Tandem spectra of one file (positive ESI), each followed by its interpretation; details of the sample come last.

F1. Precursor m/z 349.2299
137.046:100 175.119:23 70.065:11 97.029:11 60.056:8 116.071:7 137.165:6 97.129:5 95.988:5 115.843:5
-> The ion is C12H29N8O4+. Class: Carboxylic acids and derivatives. Estimated probability 0.98. Observed at 13.1 min. Energy setting: 50.
Annotated peaks: 175.119: C6H15N4O2+; 137.046: C5H5N4O+; 116.071: C5H10NO2+; 97.029: C5H5O2+; 70.065: C4H8N+
Possible structures for C6H14N4O2 [2M+H]+ (probability): 0.30 Arginine, NC(N)=NCCCC(N)C(=O)O; 0.70 other

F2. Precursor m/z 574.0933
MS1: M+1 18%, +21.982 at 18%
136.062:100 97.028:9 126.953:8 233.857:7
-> The ion is C16H26N5O14P2+. Estimated probability 0.93. Observed at 12.2 min. Energy setting: 50.
Annotated peaks: 136.062: C5H6N5+; 97.028: C5H5O2+
Possible structures for C16H25N5O14P2 [M+H]+ (probability): 0.30 CC1OC(OP(=O)(O)OP(=O)(O)OCC2OC(n3cnc4c(N)ncnc43)C(O)C2O)C(O)C(O)C1O; 0.07 Nc1ncnc2c1ncn2C1OC(COP(=O)(O)OP(=O)(O)C2OC(CO)C(O)C(O)C2O)C(O)C1O; 0.04 CC(OP(=O)(OCC1OC(n2cnc3c(N)ncnc32)C(O)C1O)OP(=O)(O)O)C(O)C(O)C(O)C=O; 0.59 other

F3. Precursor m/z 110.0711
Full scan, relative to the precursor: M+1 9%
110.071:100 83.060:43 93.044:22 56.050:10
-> The ion is C5H8N3+. Possibly formed in the source. Estimated probability 1.00. Observed at 12.1 min. Energy setting: 50.
Annotated peaks: 110.071: C5H8N3+ (precursor); 93.044: C5H5N2+ (loss of NH3); 83.060: C4H7N2+ (loss of HCN); 56.050: C3H6N+ (loss of C2H2N2)

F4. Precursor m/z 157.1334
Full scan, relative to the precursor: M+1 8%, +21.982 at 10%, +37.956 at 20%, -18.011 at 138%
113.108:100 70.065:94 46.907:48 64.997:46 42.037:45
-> The ion is C8H17N2O+. Estimated probability 0.98. Observed at 17.9 min. Energy setting: 50.
Annotated peaks: 113.108: C6H13N2+ (loss of C2H4O); 70.065: C4H8N+ (loss of C4H9NO)

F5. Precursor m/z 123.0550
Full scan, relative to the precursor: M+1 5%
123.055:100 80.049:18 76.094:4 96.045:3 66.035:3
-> Ion C6H7N2O+, likely [M+H]+ of C6H6N2O; structure open. Estimated probability 0.97. Observed at 18.7 min. Energy setting: 50.
Annotated peaks: 123.055: C6H7N2O+ (precursor); 96.045: C5H6NO+ (loss of HCN); 80.049: C5H6N+ (loss of HNCO)
Possible structures for C6H6N2O [M+H]+ (probability): 0.30 Nicotinamide, NC(=O)c1cccnc1; 0.30 Isonicotinamide, NC(=O)c1ccncc1; 0.40 other

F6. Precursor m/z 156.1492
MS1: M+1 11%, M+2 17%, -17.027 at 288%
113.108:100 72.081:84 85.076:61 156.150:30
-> Ion C8H18N3+, likely [M+H]+ of C8H17N3; structure open. Estimated probability 0.91. Observed at 11.5 min. Energy setting: 50.
Annotated peaks: 156.150: C8H18N3+ (precursor); 113.108: C6H13N2+ (loss of C2H5N); 85.076: C4H9N2+ (loss of C4H9N); 72.081: C4H10N+ (loss of C4H8N2)

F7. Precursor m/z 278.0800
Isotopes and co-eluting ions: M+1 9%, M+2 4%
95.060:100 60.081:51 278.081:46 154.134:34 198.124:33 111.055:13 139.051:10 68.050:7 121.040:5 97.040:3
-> Ion C9H16N3O5S+, likely [M]+ of C9H16N3O5S; structure open. Class: Carboxylic acids and derivatives. Estimated probability 0.93. Observed at 12.4 min. Energy setting: 50.
Annotated peaks: 278.081: C9H16N3O5S+ (precursor); 198.124: C9H16N3O2+ (loss of SO3); 154.134: C8H16N3+; 139.051: C6H7N2O2+; 121.040: C6H5N2O+; 111.055: C5H7N2O+; 95.060: C5H7N2+; 68.050: C4H6N+; 60.081: C3H10N+
Possible structures (probability): 0.15 C[N+](C)(C)C(Cc1cnc(S(=O)(=O)O)[nH]1)C(=O)[O-] as [M]+; 0.09 C[N+](C)(C)C(Cc1cn(S(=O)(=O)O)cn1)C(=O)O as [M]+ (in silico); 0.76 other

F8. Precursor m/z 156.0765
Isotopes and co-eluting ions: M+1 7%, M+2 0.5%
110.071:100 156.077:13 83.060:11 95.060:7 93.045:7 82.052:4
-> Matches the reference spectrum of histidine. Formula C6H9N3O2, ion [M+H]+, structure C(c1cnc[nH]1)C(N)C(=O)O. Isomers are not excluded. Class: Organic acids and derivatives / Carboxylic acids and derivatives. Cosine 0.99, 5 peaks. Observed at 12.1 min. Energy setting: 50.
Annotated peaks: 156.077: C6H10N3O2+ (precursor); 110.071: C5H8N3+ histidine immonium; 95.060: C5H7N2+ (loss of CH3NO2); 93.045: C5H5N2+ (loss of CH5NO2); 83.060: C4H7N2+ (loss of C2H3NO2)

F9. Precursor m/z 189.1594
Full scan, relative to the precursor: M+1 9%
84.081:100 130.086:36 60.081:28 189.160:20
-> [M+H]+, C9H20N2O2, C[N+](C)(C)CCCCC(N)C(=O)[O-], Nepsilon,nepsilon,nepsilon-trimethyllysine [level 2]. Observed at 12.2 min. Energy setting: 50.
Annotated peaks: 189.160: C9H21N2O2+ (precursor); 130.086: C6H12NO2+ (loss of C3H9N); 84.081: C5H10N+; 60.081: C3H10N+ protonated trimethylamine

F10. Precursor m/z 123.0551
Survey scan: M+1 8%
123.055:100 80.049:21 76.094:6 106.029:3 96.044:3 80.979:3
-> Ion C6H7N2O+, likely [M+H]+ of C6H6N2O; structure open. Estimated probability 0.92. Observed at 14.0 min. Energy setting: 50.
Annotated peaks: 123.055: C6H7N2O+ (precursor); 106.029: C6H4NO+ (loss of NH3); 96.044: C5H6NO+ (loss of HCN); 80.049: C5H6N+ (loss of HNCO)
Possible structures for C6H6N2O [M+H]+ (probability): 0.49 Nicotinamide, NC(=O)c1cccnc1; 0.11 Isonicotinamide, NC(=O)c1ccncc1; 0.40 other

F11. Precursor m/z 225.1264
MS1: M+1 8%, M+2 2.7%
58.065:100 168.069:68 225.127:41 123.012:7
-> The ion is C8H21N2O3S+. Class: Organic sulfonic acids and derivatives. Estimated probability 1.00. Observed at 13.8 min. Energy setting: 50.
Annotated peaks: 225.127: C8H21N2O3S+ (precursor); 168.069: C5H14NO3S+ (loss of C3H7N); 123.012: C3H7O3S+; 58.065: C3H8N+
Possible structures for C8H21N2O3S [M]+ (probability): 0.30 3-aminopropyl-dimethyl-(3-sulfopropyl)azanium, C[N+](C)(CCCN)CCCS(=O)(=O)O; 0.70 other

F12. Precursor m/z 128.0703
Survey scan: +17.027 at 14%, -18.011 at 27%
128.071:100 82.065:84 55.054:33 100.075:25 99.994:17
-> The ion is C6H10NO2+. Estimated probability 1.00. Observed at 12.6 min. Energy setting: 50.
Annotated peaks: 128.071: C6H10NO2+ (precursor); 100.075: C5H10NO+ (loss of CO); 82.065: C5H8N+ (loss of CH2O2); 55.054: C4H7+ (loss of C2H3NO2)
Possible structures (probability): 0.31 O=C(O)C1=NCCCC1 as [M+H]+; 0.07 Isoguvacine, O=C(O)C1=CCNCC1 as [M+H]+; 0.04 O=C(O)C1CCC(O)CN1 as [M+H-H2O]+; 0.04 4-Methylene-proline, C=C1CNC(C(=O)O)C1 as [M+H]+; 0.54 other

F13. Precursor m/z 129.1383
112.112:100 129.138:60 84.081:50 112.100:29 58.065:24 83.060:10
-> The ion is C7H17N2+. Class: Organonitrogen compounds. Possibly formed in the source. Estimated probability 1.00. Observed at 12.4 min. Energy setting: 50.
Annotated peaks: 129.138: C7H17N2+ (precursor); 112.112: C7H14N+ (loss of NH3); 84.081: C5H10N+ (loss of C2H7N); 58.065: C3H8N+ (loss of C4H9N)

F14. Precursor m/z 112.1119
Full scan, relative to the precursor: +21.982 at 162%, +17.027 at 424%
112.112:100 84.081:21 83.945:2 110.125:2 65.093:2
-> The ion is C7H14N+. Possibly formed in the source. Estimated probability 0.99. Observed at 13.8 min. Energy setting: 50.
Annotated peaks: 112.112: C7H14N+ (precursor); 84.081: C5H10N+ (loss of C2H4)

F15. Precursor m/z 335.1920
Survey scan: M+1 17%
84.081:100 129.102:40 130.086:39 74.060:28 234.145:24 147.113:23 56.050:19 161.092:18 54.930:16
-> Ion C13H27N4O6+, likely [M+H]+ of C13H26N4O6; structure open. Estimated probability 0.98. Observed at 14.0 min. Energy setting: 50.
Annotated peaks: 234.145: C9H20N3O4+; 161.092: C6H13N2O3+; 147.113: C6H15N2O2+; 130.086: C6H12NO2+; 129.102: C6H13N2O+; 84.081: C5H10N+; 74.060: C3H8NO+; 56.050: C3H6N+
Possible structures for C13H26N4O6 [M+H]+ (probability): 0.46 Thr-Ser-Lys, CC(O)C(N)C(=O)NC(CO)C(=O)NC(CCCCN)C(=O)O; 0.54 other

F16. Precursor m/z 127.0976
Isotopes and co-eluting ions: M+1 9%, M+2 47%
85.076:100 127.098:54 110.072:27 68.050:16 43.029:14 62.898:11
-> Ion C5H11N4+, likely [M+H]+ of C5H10N4; structure open. Class: Organonitrogen compounds. Estimated probability 0.86. Observed at 13.1 min. Energy setting: 50.
Annotated peaks: 127.098: C5H11N4+ (precursor); 110.072: C5H8N3+ (loss of NH3); 85.076: C4H9N2+ (loss of CH2N2); 68.050: C4H6N+ (loss of CH5N3)
Possible structures for C5H10N4 [M+H]+ (probability): 0.49 2-(3-cyanopropyl)guanidine, N#CCCCN=C(N)N; 0.04 5,6-dihydro-1H-pyridazine-2-carboximidamide, N=C(N)N1C=CCCN1; 0.47 other

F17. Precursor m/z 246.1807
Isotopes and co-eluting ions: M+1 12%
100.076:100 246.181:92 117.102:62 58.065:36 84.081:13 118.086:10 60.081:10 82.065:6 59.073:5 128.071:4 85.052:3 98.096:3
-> Ion C11H24N3O3+, likely [M]+ of C11H24N3O3; structure open. Estimated probability 0.70. Observed at 12.5 min. Energy setting: 50.
Annotated peaks: 246.181: C11H24N3O3+ (precursor); 118.086: C5H12NO2+; 117.102: C5H13N2O+; 100.076: C5H10NO+; 84.081: C5H10N+; 82.065: C5H8N+; 60.081: C3H10N+; 58.065: C3H8N+
Possible structures for C11H24N3O3 [M]+ (probability): 0.22 C[N+](C)(C)CC(=O)NCCCCC(N)C(=O)O; 0.12 C[N+](C)(C)CC(=O)NC(CCCCN)C(=O)O (in silico); 0.66 other

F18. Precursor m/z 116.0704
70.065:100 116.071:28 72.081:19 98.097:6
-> The ion is C5H10NO2+. Class: Carboxylic acids and derivatives. Possibly formed in the source. Estimated probability 1.00. Observed at 13.1 min. Energy setting: 50.
Annotated peaks: 116.071: C5H10NO2+ (precursor); 72.081: C4H10N+ (loss of CO2); 70.065: C4H8N+ (loss of CH2O2)

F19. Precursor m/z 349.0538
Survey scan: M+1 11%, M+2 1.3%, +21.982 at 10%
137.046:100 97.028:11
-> C10H13N4O8P, seen as [M+H]+. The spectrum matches Inosine-5'-monophosphate, C1(O)C(COP(=O)(O)O)OC(n2cnc3c(O)ncnc32)C1O (MSI level 2). Class: Purine nucleotides. Observed at 11.9 min. Energy setting: 50.
Annotated peaks: 137.046: C5H5N4O+; 97.028: C5H5O2+

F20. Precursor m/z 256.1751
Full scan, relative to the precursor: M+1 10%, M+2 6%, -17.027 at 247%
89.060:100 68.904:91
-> The ion is C10H26NO6+. This ion alone may not settle the call. Estimated probability 0.96. Observed at 19.3 min. Energy setting: 50.
Annotated peaks: 89.060: C4H9O2+

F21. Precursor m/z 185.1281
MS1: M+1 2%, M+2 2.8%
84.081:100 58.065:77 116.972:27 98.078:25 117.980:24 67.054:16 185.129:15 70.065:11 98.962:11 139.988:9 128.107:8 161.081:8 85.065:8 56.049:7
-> The ion is C9H17N2O2+. Estimated probability 1.00. Observed at 11.7 min. Energy setting: 50.
Annotated peaks: 185.129: C9H17N2O2+ (precursor); 128.107: C7H14NO+ (loss of C2H3NO); 85.065: C5H9O+; 84.081: C5H10N+; 70.065: C4H8N+; 67.054: C5H7+; 58.065: C3H8N+; 56.049: C3H6N+

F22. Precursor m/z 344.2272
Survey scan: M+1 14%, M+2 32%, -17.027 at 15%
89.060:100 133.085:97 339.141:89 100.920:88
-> Best structure, with high confidence: heptaethylene glycol, OCCOCCOCCOCCOCCOCCOCCO (C14H30O8, [M+NH4]+). Estimated probability 0.93. Observed at 19.8 min. Energy setting: 50.
Annotated peaks: 133.085: C6H13O3+; 89.060: C4H9O2+
Possible structures for C14H30O8 [M+NH4]+ (probability): 0.93 heptaethylene glycol, OCCOCCOCCOCCOCCOCCOCCO; 0.07 other

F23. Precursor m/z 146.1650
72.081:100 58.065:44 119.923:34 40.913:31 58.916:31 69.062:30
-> Ion C7H20N3+, likely [M+H]+ of C7H19N3; structure open. Class: Organonitrogen compounds. Estimated probability 0.98. Observed at 17.7 min. Energy setting: 50.
Annotated peaks: 72.081: C4H10N+ (loss of C3H10N2); 58.065: C3H8N+ (loss of C4H12N2)
Possible structures for C7H19N3 [M+H]+ (probability): 0.30 spermidine, NCCCCNCCCN; 0.70 other

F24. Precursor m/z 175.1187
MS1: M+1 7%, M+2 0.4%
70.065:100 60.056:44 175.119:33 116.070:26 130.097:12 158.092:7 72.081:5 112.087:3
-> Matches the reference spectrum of Arginine. Formula C6H14N4O2, ion [M+H]+, structure N=C(N)NCCCC(N)C(=O)O. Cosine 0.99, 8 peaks. Observed at 13.1 min. Energy setting: 50.
Annotated peaks: 175.119: C6H15N4O2+ (precursor); 158.092: C6H12N3O2+ (loss of NH3); 130.097: C5H12N3O+ (loss of CH3NO); 116.070: C5H10NO2+ (loss of CH5N3); 112.087: C5H10N3+ (loss of CH5NO2); 72.081: C4H10N+; 70.065: C4H8N+

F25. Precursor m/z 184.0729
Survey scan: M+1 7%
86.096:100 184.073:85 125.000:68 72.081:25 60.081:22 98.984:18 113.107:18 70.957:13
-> Best structure, with high confidence: Phosphocholine, C[N+](C)(C)CCOP(=O)([O-])O (C5H15NO4P, [M]+). Estimated probability 0.96. Observed at 14.1 min. Energy setting: 50.
Annotated peaks: 184.073: C5H15NO4P+ (precursor); 125.000: C2H6O4P+ (loss of C3H9N); 98.984: H4O4P+ (loss of C5H11N); 86.096: C5H12N+ (loss of H3PO4); 72.081: C4H10N+; 60.081: C3H10N+ protonated trimethylamine
Possible structures for C5H14NO4P [M]+ (probability): 0.96 Phosphocholine, C[N+](C)(C)CCOP(=O)([O-])O; 0.04 other

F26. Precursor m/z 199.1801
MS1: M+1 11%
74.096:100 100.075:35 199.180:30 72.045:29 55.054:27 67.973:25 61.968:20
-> Ion C11H23N2O+, likely [M+H]+ of C11H22N2O; structure open. Class: Organic carbonic acids and derivatives. Estimated probability 0.92. Observed at 14.0 min. Energy setting: 50.
Annotated peaks: 199.180: C11H23N2O+ (precursor); 100.075: C5H10NO+ (loss of C6H13N); 74.096: C4H12N+; 72.045: C3H6NO+; 55.054: C4H7+
Possible structures for C11H22N2O [M+H]+ (probability): 0.20 3-cyclohexyl-1,1-diethylurea, CCN(CC)C(=O)NC1CCCCC1; 0.80 other

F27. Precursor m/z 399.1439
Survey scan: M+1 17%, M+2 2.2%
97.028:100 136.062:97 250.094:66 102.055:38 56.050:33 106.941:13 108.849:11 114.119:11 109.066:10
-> Neutral formula C15H22N6O5S ([M+H]+); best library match S-adenosyl-L-methionine, SMILES C[S+](CCC(N)C(=O)[O-])CC1OC(n2cnc3c(N)ncnc32)C(O)C1O. No standard was run, so an isomer is possible. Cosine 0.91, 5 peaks. Observed at 13.0 min. Energy setting: 50.
Annotated peaks: 250.094: C10H12N5O3+; 136.062: C5H6N5+ protonated adenine; 102.055: C4H8NO2+; 97.028: C5H5O2+; 56.050: C3H6N+

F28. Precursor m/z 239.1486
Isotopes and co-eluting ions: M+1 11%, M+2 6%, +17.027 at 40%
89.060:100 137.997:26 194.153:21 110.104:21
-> The ion is C10H23O6+. Estimated probability 0.95. Observed at 12.5 min. Energy setting: 50.
Annotated peaks: 89.060: C4H9O2+
Possible structures for C10H22O6 [M+H]+ (probability): 0.46 pentaethylene glycol, OCCOCCOCCOCCOCCO; 0.54 other

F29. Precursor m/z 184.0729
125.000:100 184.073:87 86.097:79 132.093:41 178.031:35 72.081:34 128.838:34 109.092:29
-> The ion is C5H15NO4P+. Class: Organic phosphoric acids and derivatives. Estimated probability 0.99. Observed at 14.9 min. Energy setting: 50.
Annotated peaks: 184.073: C5H15NO4P+ (precursor); 125.000: C2H6O4P+ (loss of C3H9N); 86.097: C5H12N+ (loss of H3PO4); 72.081: C4H10N+

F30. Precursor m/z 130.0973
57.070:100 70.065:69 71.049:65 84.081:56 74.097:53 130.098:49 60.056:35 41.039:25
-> The ion is C5H12N3O+. Possibly formed in the source. Estimated probability 0.98. Observed at 13.1 min. Energy setting: 50.
Annotated peaks: 130.098: C5H12N3O+ (precursor); 74.097: C4H12N+ (loss of CN2O); 71.049: C4H7O+ (loss of CH5N3); 70.065: C4H8N+ (loss of CH4N2O); 57.070: C4H9+ (loss of CH3N3O); 41.039: C3H5+ (loss of C2H7N3O)

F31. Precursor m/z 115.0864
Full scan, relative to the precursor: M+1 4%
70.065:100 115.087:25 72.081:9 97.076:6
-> The ion is C5H11N2O+. Class: Carboxylic acids and derivatives. Estimated probability 1.00. Observed at 13.8 min. Energy setting: 50.
Annotated peaks: 115.087: C5H11N2O+ (precursor); 97.076: C5H9N2+ (loss of H2O); 72.081: C4H10N+ (loss of HNCO); 70.065: C4H8N+ (loss of CH3NO)
Possible structures (probability): 0.34 3-aminopiperidin-2-one, NC1CCCNC1=O as [M+H]+; 0.28 Ornithine, NCCCC(N)C(=O)O as [M+H-H2O]+; 0.07 prolinamide, NC(=O)C1CCCN1 as [M+H]+; 0.31 other

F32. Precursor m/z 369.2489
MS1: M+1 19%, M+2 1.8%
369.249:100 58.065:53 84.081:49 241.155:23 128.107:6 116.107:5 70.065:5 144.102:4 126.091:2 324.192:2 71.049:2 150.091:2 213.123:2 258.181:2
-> Best ion formula, uncertain: C18H33N4O4+. Estimated probability 0.77. Observed at 11.7 min. Energy setting: 50.
Annotated peaks: 369.249: C18H33N4O4+ (precursor); 241.155: C12H21N2O3+; 144.102: C7H14NO2+; 128.107: C7H14NO+; 116.107: C6H14NO+; 84.081: C5H10N+; 70.065: C4H8N+; 58.065: C3H8N+

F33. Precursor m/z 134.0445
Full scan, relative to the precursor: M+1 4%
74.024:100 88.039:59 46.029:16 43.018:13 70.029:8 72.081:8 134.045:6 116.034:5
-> Neutral formula C4H7NO4 ([M+H]+); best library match Aspartic acid, SMILES NC(CC(=O)O)C(=O)O. Belongs to Carboxylic acids and derivatives. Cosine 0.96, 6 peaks. Observed at 11.9 min. Energy setting: 50.
Annotated peaks: 134.045: C4H8NO4+ (precursor); 116.034: C4H6NO3+ (loss of H2O); 88.039: C3H6NO2+ (loss of CH2O2); 74.024: C2H4NO2+ (loss of C2H4O2); 70.029: C3H4NO+ (loss of CH2O2 + H2O); 46.029: CH4NO+ (loss of C3H4O3); 43.018: C2H3O+ (loss of C2H5NO3)

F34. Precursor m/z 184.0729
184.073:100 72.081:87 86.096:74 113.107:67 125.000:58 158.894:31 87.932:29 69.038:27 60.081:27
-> The ion is C5H15NO4P+. Class: Organic phosphoric acids and derivatives. Estimated probability 1.00. Observed at 13.5 min. Energy setting: 50.
Annotated peaks: 184.073: C5H15NO4P+ (precursor); 125.000: C2H6O4P+ (loss of C3H9N); 86.096: C5H12N+ (loss of H3PO4); 72.081: C4H10N+; 60.081: C3H10N+

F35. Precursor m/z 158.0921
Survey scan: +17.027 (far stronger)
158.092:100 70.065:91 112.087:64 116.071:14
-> Ion C6H12N3O2+, likely [M+H]+ of C6H11N3O2; structure open. Class: Carboxylic acids and derivatives. Estimated probability 0.97. Observed at 13.1 min. Energy setting: 50.
Annotated peaks: 158.092: C6H12N3O2+ (precursor); 116.071: C5H10NO2+ (loss of CH2N2); 112.087: C5H10N3+ (loss of CH2O2); 70.065: C4H8N+ (loss of C2H4N2O2)
Possible structures for C6H11N3O2 [M+H]+ (probability): 0.30 2-amino-5-(cyanoamino)pentanoic acid, N#CNCCCC(N)C(=O)O; 0.23 NC1=NCCCC(C(=O)O)N1; 0.04 2-amino-2-(propyliminomethylimino)acetic acid, CCCN=CN=C(N)C(=O)O; 0.43 other

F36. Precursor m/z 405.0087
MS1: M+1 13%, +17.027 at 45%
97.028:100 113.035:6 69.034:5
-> Uridine 5'-diphosphate, O=c1ccn(C2OC(COP(=O)(O)OP(=O)(O)O)C(O)C2O)c(=O)[nH]1 or a close isomer (C9H14N2O12P2, [M+H]+). Class: Pyrimidine nucleotides. Estimated probability 0.96. Observed at 15.4 min. Energy setting: 50.
Annotated peaks: 113.035: C4H5N2O2+; 97.028: C5H5O2+; 69.034: C4H5O+

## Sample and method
Organism or sample type: Homo sapiens (uninfected)
Acquired on: Thermo Orbitrap Exploris 240
Treatment: vehicle (DMSO)
Time: 12 h
Material: red blood cells
Health: uninfected
Sample: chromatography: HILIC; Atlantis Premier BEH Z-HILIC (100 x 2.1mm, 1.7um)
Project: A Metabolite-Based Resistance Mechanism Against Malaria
